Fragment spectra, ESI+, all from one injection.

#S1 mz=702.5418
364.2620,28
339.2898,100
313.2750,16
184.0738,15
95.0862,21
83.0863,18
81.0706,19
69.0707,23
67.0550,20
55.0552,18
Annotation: Composition C39H77NO7P+; not identified further. Likely class: Glycerophospholipids. Confidence 0.99. Observed at 4.3 min.
Peaks: 364.2620 = C18H39NO4P+ | 339.2898 = C21H39O3+ | 313.2750 = C19H37O3+ | 184.0738 = C5H15NO4P+ | 95.0862 = C7H11+ | 83.0863 = C6H11+ | 81.0706 = C6H9+ | 69.0707 = C5H9+ | 67.0550 = C5H7+ | 55.0552 = C4H7+

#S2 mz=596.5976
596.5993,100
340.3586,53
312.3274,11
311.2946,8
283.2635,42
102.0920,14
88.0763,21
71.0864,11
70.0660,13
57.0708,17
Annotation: Composition C38H78NO3+; not identified further. Confidence 1.00. Observed at 4.6 min.
Peaks: 596.5993 = precursor | 340.3586 = C22H46NO+ | 312.3274 = C20H42NO+ | 283.2635 = C18H35O2+ | 71.0864 = C5H11+ | 57.0708 = C4H9+

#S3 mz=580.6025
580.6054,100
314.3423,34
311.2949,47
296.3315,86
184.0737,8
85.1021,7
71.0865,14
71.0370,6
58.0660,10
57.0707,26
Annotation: Ion C38H78NO2+, likely [M+H]+ of C38H77NO2; structure open. Likely class: Fatty Acyls. Confidence 0.87. Observed at 4.7 min.
Peaks: 580.6054 = precursor | 314.3423 = C20H44NO+ | 311.2949 = C20H39O2+ | 296.3315 = C20H42N+ | 85.1021 = C6H13+ | 71.0865 = C5H11+ | 58.0660 = C3H8N+ | 57.0707 = C4H9+

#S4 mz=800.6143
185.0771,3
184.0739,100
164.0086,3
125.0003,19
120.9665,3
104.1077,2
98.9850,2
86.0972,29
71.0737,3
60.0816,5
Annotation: Composition C45H87NO8P+; not identified further. Likely class: Glycerophospholipids. Confidence 1.00. Observed at 4.7 min.
Peaks: 184.0739 = C5H15NO4P+ | 125.0003 = C2H6O4P+ | 86.0972 = C5H12N+ | 60.0816 = C3H10N+

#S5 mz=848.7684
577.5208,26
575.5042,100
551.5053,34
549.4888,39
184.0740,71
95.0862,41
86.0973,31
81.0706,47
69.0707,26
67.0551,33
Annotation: The ion is best explained as C53H102NO6+. Observed at 4.8 min.
Peaks: 577.5208 = C37H69O4+ | 575.5042 = C37H67O4+ | 551.5053 = C35H67O4+ | 549.4888 = C35H65O4+ | 184.0740 = C9H12O4+• | 95.0862 = C7H11+ | 86.0973 = C5H12N+ | 81.0706 = C6H9+ | 69.0707 = C5H9+ | 67.0551 = C5H7+

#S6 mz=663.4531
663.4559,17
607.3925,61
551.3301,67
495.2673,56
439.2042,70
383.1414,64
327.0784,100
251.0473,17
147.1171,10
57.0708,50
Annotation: Not annotated. Observed at 5.1 min.

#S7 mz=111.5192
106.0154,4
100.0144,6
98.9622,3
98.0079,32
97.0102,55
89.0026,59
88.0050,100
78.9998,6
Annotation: Unassigned. Observed at 5.8 min.

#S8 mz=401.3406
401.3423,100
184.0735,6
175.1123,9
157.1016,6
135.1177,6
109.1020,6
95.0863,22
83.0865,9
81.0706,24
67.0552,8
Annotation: Formula C27H44O2, ion [M+H]+. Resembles 7-Oxocholesterol (C(CCC(C)C1CCC2C3C(=O)C=C4CC(O)CCC4(C)C3CCC12C)C(C)C) but not peak for peak; possibly an isomer. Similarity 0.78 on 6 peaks. Observed at 5.9 min.
Peaks: 401.3423 = precursor | 175.1123 = C12H15O+ | 95.0863 = C7H11+ | 83.0865 = C6H11+ | 81.0706 = C6H9+ | 67.0552 = C5H7+

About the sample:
Organism: Mus musculus
Acquired on: Q Exactive Plus
Preparation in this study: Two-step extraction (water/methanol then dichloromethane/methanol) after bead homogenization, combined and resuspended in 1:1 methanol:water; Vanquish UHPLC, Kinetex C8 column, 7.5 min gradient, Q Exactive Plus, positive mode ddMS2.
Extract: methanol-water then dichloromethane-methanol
Latitude and longitude as deposited: 35.19 N, 97.44 W
Method: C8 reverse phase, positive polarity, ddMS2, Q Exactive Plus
Treatment: influenza A virus infection
Material: plasma
Health: influenza
Project: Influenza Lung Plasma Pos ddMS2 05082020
